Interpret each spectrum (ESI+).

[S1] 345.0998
127.086 8
133.104 7
136.016 16
145.107 12
148.053 20
149.058 9
151.040 11 C8H7O3+
165.125 7
189.128 7
213.057 8
233.190 9
241.053 8
256.077 8
269.046 11 C15H9O5+ loss of C3H8O2
284.070 100
284.120 7
285.072 17
286.052 8
297.042 7 C16H9O6+ loss of C2H8O
300.060 16
301.070 6 C16H13O6+ loss of C2H4O
312.065 92
313.069 25
315.057 10
329.071 16
330.076 58
331.080 21
345.099 90 precursor
Identity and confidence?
Likely formula C18H16O7 ([M+H]+, ion C18H17O7+). Class: Flavonoids. Confidence 0.96. Retention 6.8 min.
Candidates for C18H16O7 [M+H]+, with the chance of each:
  Cirsilineol, COc1cc(-c2cc(=O)c3c(O)c(OC)c(OC)cc3o2)ccc1O 0.50
  Eupatorin, COc1ccc(-c2cc(=O)c3c(O)c(OC)c(OC)cc3o2)cc1O 0.31
  other 0.19

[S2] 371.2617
107.086 7 C8H11+
119.086 6 C9H11+
143.086 6 C11H11+
145.102 16 C11H13+
147.117 7 C11H15+
157.102 13 C12H13+
159.118 18 C12H15+
169.103 6 C13H13+
171.117 9 C13H15+
173.133 8 C13H17+
183.117 8 C14H15+
185.134 11 C14H17+
197.134 9 C15H17+
199.149 10 C15H19+
211.150 14 C16H19+
225.166 8 C17H21+
227.144 10 C16H19O+
237.165 7 C18H21+
245.156 9 C16H21O2+
252.189 6
253.196 7 C19H25+
255.176 7 C18H23O+
259.171 15 C17H23O2+
265.199 8
335.239 15 C24H31O+ loss of 2 H2O
353.250 49 C24H33O2+ loss of H2O
354.254 10
371.261 100 precursor
Best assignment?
The ion is C24H35O3+. Class: Steroids and steroid derivatives. May be an in-source fragment. Confidence 1.00. Retention 7.0 min.

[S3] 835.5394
371.261 11 C24H35O3+
372.263 6
373.273 4
424.309 7
425.311 4 C21H45O8+
429.265 100
430.267 23
431.271 4
What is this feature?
The ion is C48H76NaO10+. Class: Steroids and steroid derivatives. Confidence 1.00. Retention 7.0 min.

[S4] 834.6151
337.255 5
355.266 100 C24H35O2+
356.269 25
357.271 3
373.277 98
374.280 22
375.282 3
391.287 8
426.324 35 C24H44NO5+
427.326 8
431.280 11 C26H39O5+
What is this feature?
The ion is C48H84NO10+. Class: Steroids and steroid derivatives. Confidence 0.97. Retention 7.1 min.

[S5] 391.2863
105.071 10 C8H9+
107.085 7 C8H11+
119.086 9 C9H11+
121.102 7 C9H13+
131.086 7 C10H11+
133.101 14 C10H13+
145.102 16 C11H13+
147.117 15 C11H15+
157.102 8 C12H13+
159.118 18 C12H15+
161.133 14 C12H17+
171.118 10 C13H15+
173.133 9 C13H17+
185.133 7 C14H17+
193.122 8 C12H17O2+
199.150 10 C15H19+
207.138 8 C13H19O2+
213.165 35 C16H21+
214.168 7
227.181 7 C17H23+
241.196 9 C18H25+
245.155 10 C16H21O2+
247.170 7 C16H23O2+
259.170 8 C17H23O2+
261.186 8 C17H25O2+
337.254 7 C24H33O+ loss of 3 H2O
355.265 100 C24H35O2+ loss of 2 H2O
356.268 18
What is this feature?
The ion is C24H39O4+. Confidence 1.00. Retention 7.1 min.

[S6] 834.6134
337.253 3
355.265 100 C24H35O2+
356.268 26
357.271 3
373.276 98
374.278 24
391.286 9 C24H39O4+
426.324 31 C24H44NO5+
427.326 8
429.262 3
431.277 7
Best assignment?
The ion is C48H84NO10+. Confidence 0.97. Retention 7.2 min.

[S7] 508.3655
100.076 19 C5H10NO+
105.070 10 C8H9+
107.085 9 C8H11+
118.087 37 C5H12NO2+
119.087 14
133.102 11 C10H13+
145.102 10 C11H13+
154.123 10 C9H16NO+
159.117 14 C12H15+
183.116 10 C14H15+
187.150 9 C14H19+
199.150 15 C15H19+
200.129 26 C10H18NO3+
209.134 27 C16H17+
213.163 35 C16H21+
225.163 12 C17H21+
227.144 33 C16H19O+
227.179 19 C17H23+
243.177 9 C17H23O+
293.227 9
295.206 10
319.243 49
320.248 15
337.254 95
338.257 29
355.263 19
454.333 100 C29H44NO3+ loss of 3 H2O
455.337 34
Which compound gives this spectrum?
The ion is C29H50NO6+. Confidence 1.00. Retention 7.2 min.

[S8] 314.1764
103.055 6 C8H7+
112.076 5 C6H10NO+
115.054 6 C9H7+
131.050 18 C9H7O+
137.060 4
138.092 5 C8H12NO+
141.070 63 C11H9+
142.074 8
161.062 4
164.108 3
168.058 3
169.066 100 C12H9O+
170.070 17
186.067 6
197.061 28 C13H9O2+
198.063 4
201.092 12 C13H13O2+
214.061 6
229.086 28 C14H13O3+ loss of C5H11N
230.090 5
Identity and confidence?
The ion is C19H24NO3+. Class: Phenols. Confidence 1.00. Retention 7.2 min.

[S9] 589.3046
180.103 100 C10H14NO2+
181.106 3
301.156 12
303.172 45
343.167 15
344.174 8 C22H22N3O+
468.251 8
Best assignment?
Likely formula C33H40N4O6 ([M+H]+, ion C33H41N4O6+). Class: Tetrapyrroles and derivatives. Confidence 0.99. Retention 7.4 min.
Candidates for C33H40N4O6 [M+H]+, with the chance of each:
  C=CC1=C(C)C(Cc2[nH]c(Cc3[nH]c(CC4NC(=O)C(C)=C4C=C)c(C)c3CCC(=O)O)c(CCC(=O)O)c2C)NC1=O 0.40
  C=CC1=C(C)C(Cc2[nH]c(Cc3[nH]c(CC4NC(=O)C(C=C)=C4C)c(C)c3CCC(=O)O)c(CCC(=O)O)c2C)NC1=O (in silico) 0.03
  other 0.57

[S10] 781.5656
337.254 11 C24H33O+
355.265 46 C24H35O2+
356.268 11
373.274 6 C24H37O3+
391.287 100 C24H39O4+
392.290 26
393.291 4
Which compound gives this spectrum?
The ion is C48H77O8+. Confidence 0.99. Retention 7.6 min.

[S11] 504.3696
131.086 39 C10H11+
132.103 85 C6H14NO2+
133.101 41 C10H13+
134.109 31
145.102 60 C11H13+
147.117 35 C11H15+
159.082 29
159.119 58
179.070 35 C10H11O3+
183.115 36 C14H15+
185.133 29 C14H17+
199.150 39 C15H19+
209.132 30 C16H17+
211.145 34
213.165 46 C16H21+
214.143 36 C11H20NO3+
225.170 30
227.142 33 C16H19O+
227.179 44 C17H23+
235.149 28 C18H19+
241.195 42 C18H25+
253.197 37 C19H25+
255.213 31
277.144 27 C16H21O4+
337.253 70
379.301 43 C27H39O+
454.332 100 C29H44NO3+ loss of CH6O2
468.348 40 C30H46NO3+ loss of 2 H2O
Which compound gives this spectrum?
The ion is C30H50NO5+. Class: Steroids and steroid derivatives. Confidence 0.98. Retention 7.6 min.

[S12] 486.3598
95.085 22 C7H11+
107.087 31 C8H11+
109.101 22 C8H13+
121.100 30 C9H13+
131.086 21 C10H11+
133.102 25 C10H13+
145.103 30 C11H13+
147.083 19
147.118 22 C11H15+
149.094 25 C10H13O+
154.097 29
159.118 23 C12H15+
161.094 28 C11H13O+
161.131 22 C12H17+
162.112 100 C7H16NO3+
163.116 57
177.128 20 C12H17O+
213.164 33 C16H21+
215.147 20
319.235 26
337.251 21 C24H33O+
413.308 96
414.309 32
426.193 20
430.344 24
465.241 21
468.343 22 C30H46NO3+ loss of H2O
471.309 54
Annotation?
The ion is C30H48NO4+. This ion alone may not settle the call. Confidence 0.93. Retention 7.6 min.

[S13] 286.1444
115.055 29 C9H7+
116.057 5
135.044 34 C8H7O2+
143.049 31 C10H7O+
151.099 4
159.044 5 C10H7O2+
171.044 27 C11H7O2+
173.059 11 C11H9O2+
201.055 100 C12H9O3+ loss of C5H11N
202.058 15
286.144 11 precursor
What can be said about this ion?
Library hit: Piperine; C17H19NO3; [M+H]+; O=C(C=CC=Cc1ccc2c(c1)OCO2)N1CCCCC1. Belongs to Alkaloids and derivatives. Retention 7.6 min.

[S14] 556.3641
120.081 44 C8H10N+ phenylalanine immonium
147.116 6 C11H15+
159.116 9 C12H15+
166.086 100 C9H12NO2+
167.090 13
185.132 6 C14H17+
199.147 10 C15H19+
209.132 20 C16H17+
211.148 10 C16H19+
213.164 16 C16H21+
225.164 10 C17H21+
227.143 23 C16H19O+
227.179 11 C17H23+
228.145 9
229.159 9 C16H21O+
241.194 11 C18H25+
248.127 18 C14H18NO3+
255.173 6 C18H23O+
293.228 6 C22H29+
295.205 7 C21H27O+
319.242 35 C24H31+
320.246 7
337.253 77 C24H33O+
338.256 24
355.264 7 C24H35O2+
502.331 62 C33H44NO3+ loss of 3 H2O
503.336 24
520.340 9 C33H46NO4+ loss of 2 H2O
Identity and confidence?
[M+H]+ of Phe-CA (C33H49NO6); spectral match. CC(CCC(=O)NC(Cc1ccccc1)C(=O)O)C1CCC2C3C(O)CC4CC(O)CCC4(C)C3CC(O)C12C. Retention 7.7 min.

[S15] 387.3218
105.071 8 C8H9+
109.101 10 C8H13+
115.086 100 C5H11N2O+
116.070 60 C5H10NO2+
131.086 8 C10H11+
133.098 18 C5H13N2O2+
143.088 11
145.100 9 C11H13+
147.116 13 C11H15+
149.131 8 C11H17+
157.100 9 C12H13+
158.080 10 C7H12NO3+
159.116 11 C12H15+
161.129 7 C7H17N2O2+
171.114 15 C8H15N2O2+
173.131 8 C13H17+
199.147 8 C15H19+
227.140 9
237.219 10 C16H29O+
254.205 10
319.240 9
333.286 8
337.250 21
351.299 7 C21H39N2O2+ loss of 2 H2O
352.284 9 C21H38NO3+ loss of H2O + NH3
355.265 26
369.310 14 C21H41N2O3+ loss of H2O
370.298 14 C21H40NO4+ loss of NH3
What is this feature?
Best ion formula, uncertain: C21H43N2O4+. Confidence 0.55. Retention 7.8 min.

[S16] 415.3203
95.085 33 C7H11+
105.071 38 C8H9+
107.086 34 C8H11+
109.100 35 C8H13+
119.084 45 C9H11+
133.100 38 C10H13+
135.119 32
145.100 57 C11H13+
147.115 100 C11H15+
149.132 26 C11H17+
157.101 34 C12H13+
159.117 66 C12H15+
161.132 65 C12H17+
171.119 31
173.135 29
175.113 26 C12H15O+
185.132 34 C14H17+
199.148 50 C15H19+
209.134 26
213.160 38
215.181 44 C16H23+
241.195 31 C18H25+
255.210 35 C19H27+
289.215 67 C19H29O2+
378.332 31
381.316 27
397.309 87 C27H41O2+ loss of H2O
415.319 26 precursor
What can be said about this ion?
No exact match. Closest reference: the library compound, CC(CCCO)C1CCC2C3C(O)CC4CC(O)CCC4(C)C3CC(O)C12C ([M+H-2H2O]+ 359.2945), shifted by +56.0262 (+C3H4O). Ion formula C27H43O3+. Treat the relationship as a lead only. Retention 7.9 min.

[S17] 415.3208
95.086 24 C7H11+
105.070 26 C8H9+
107.086 35 C8H11+
109.099 24 C8H13+
119.084 44 C9H11+
131.087 24
133.101 40 C10H13+
135.117 42 C10H15+
145.101 45 C11H13+
147.116 65 C11H15+
149.131 24 C11H17+
159.116 90 C12H15+
161.133 47 C12H17+
171.117 27 C13H15+
173.132 28 C13H17+
181.124 24 C11H17O2+
187.148 31 C14H19+
199.150 32 C15H19+
213.164 30 C16H21+
215.180 70 C16H23+
227.183 41
269.190 25 C19H25O+
289.216 100 C19H29O2+
303.232 31 C20H31O2+
397.310 78 C27H41O2+ loss of H2O
398.311 29
413.307 29
415.320 83 precursor
Annotation?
The ion is C27H43O3+. Class: Steroids and steroid derivatives. Confidence 1.00. Retention 7.9 min.

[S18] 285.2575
91.054 28 C7H7+
93.069 48 C7H9+
95.087 53 C7H11+
105.068 52 C8H9+
106.073 24
107.085 78 C8H11+
109.101 84 C8H13+
119.085 66 C9H11+
120.089 21
121.101 52 C9H13+
133.101 50 C10H13+
135.117 97 C10H15+
136.123 20
145.100 31 C11H13+
147.117 100 C11H15+
149.131 78 C11H17+
161.132 99 C12H17+
163.147 43 C12H19+
165.164 21 C12H21+
175.147 51 C13H19+
189.164 73 C14H21+ loss of C7H12
190.165 20
201.168 60
203.178 50 C15H23+ loss of C6H10
215.180 54 C16H23+ loss of C5H10
229.196 22 C17H25+ loss of C4H8
256.263 21
285.258 45 precursor
Best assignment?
The ion is C21H33+. Confidence 1.00. Retention 8.3 min.
Candidates, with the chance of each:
  pregnanediol, CC(O)C1CCC2C3CCC4CC(O)CCC4(C)C3CCC12C as [M+H-2H2O]+ 0.43
  5alpha-pregnene-3beta-ol, C=CC1CCC2C3CCC4CC(O)CCC4(C)C3CCC12C as [M+H-H2O]+ 0.04
  other 0.53

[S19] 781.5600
319.242 4
337.252 35 C24H33O+
338.255 8
355.264 100 C24H35O2+
356.266 26
357.272 4
373.274 34 C24H37O3+
374.277 8
Annotation?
The ion is C48H77O8+. Confidence 1.00. Retention 8.4 min.

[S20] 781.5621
319.241 4
337.253 35 C24H33O+
338.256 9
355.264 100 C24H35O2+
356.266 24
357.269 3
373.274 29 C24H37O3+
374.277 7
Which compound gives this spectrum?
The ion is C48H77O8+. Class: Steroids and steroid derivatives. Confidence 1.00. Retention 8.4 min.
Candidates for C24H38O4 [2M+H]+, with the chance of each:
  3a,7k-chenodeoxy-cholic-acid, CC(CCC(=O)O)C1CCC2C3C(=O)CC4CC(O)CCC4(C)C3CCC12C 0.30
  3beta-Hydroxy-11-oxo-5beta-cholan-24-oic Acid, CC(CCC(=O)O)C1CCC2C3CCC4CC(O)CCC4(C)C3C(=O)CC12C 0.16
  CC(CCC(=O)O)C1CCC2C3CC(=O)C4CC(O)CCC4(C)C3CCC12C 0.12
  12alpha-hydroxy-3-oxo-5beta-cholan-24-oate, CC(CCC(=O)O)C1CCC2C3CCC4CC(=O)CCC4(C)C3CC(O)C12C 0.05
  other 0.37

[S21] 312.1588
103.054 10 C8H7+
115.055 3
131.048 10 C9H7O+
138.089 7 C8H12NO+
141.069 73 C11H9+
142.072 13
161.060 5 C10H9O2+
164.107 6 C10H14NO+
169.064 100 C12H9O+
170.069 11
187.143 3
191.106 4
197.059 31 C13H9O2+
198.064 3
199.075 32 C13H11O2+
227.070 40 C14H11O3+ loss of C5H11N
228.073 9
229.087 4
Which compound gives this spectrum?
The ion is C19H22NO3+. Confidence 1.00. Retention 8.5 min.

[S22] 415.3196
105.069 10 C8H9+
107.086 10 C8H11+
119.085 14 C9H11+
131.085 12 C10H11+
133.101 13 C10H13+
145.101 26 C11H13+
147.117 13 C11H15+
157.100 10 C12H13+
159.116 28 C12H15+
161.131 14 C12H17+
171.115 14 C13H15+
173.132 13 C13H17+
185.133 11 C14H17+
187.147 10 C14H19+
199.146 22 C15H19+
213.163 24 C16H21+
215.179 8 C16H23+
227.179 21 C17H23+
241.194 11 C18H25+
253.192 9 C19H25+
254.203 13
255.209 21 C19H27+
287.198 9 C19H27O2+
289.216 8 C19H29O2+
315.231 13 C21H31O2+
397.309 100 C27H41O2+ loss of H2O
398.312 24
413.265 19
What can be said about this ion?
Putatively trihydroxycholestanoic acid (C27H46O5, [M+H-2H2O]+): C1C2C(C(O)CC3CC(O)CCC32C)C2CCC(C(C)CCCC(C)C(=O)O)C2(C)C1O. Belongs to Steroids and steroid derivatives. Retention 8.5 min.

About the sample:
The study covers: Homo sapiens, Rattus norvegicus
Mass spectrometer: maXis
Preparation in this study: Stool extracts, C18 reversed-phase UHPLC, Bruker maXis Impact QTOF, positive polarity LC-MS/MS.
Material: stool
Method: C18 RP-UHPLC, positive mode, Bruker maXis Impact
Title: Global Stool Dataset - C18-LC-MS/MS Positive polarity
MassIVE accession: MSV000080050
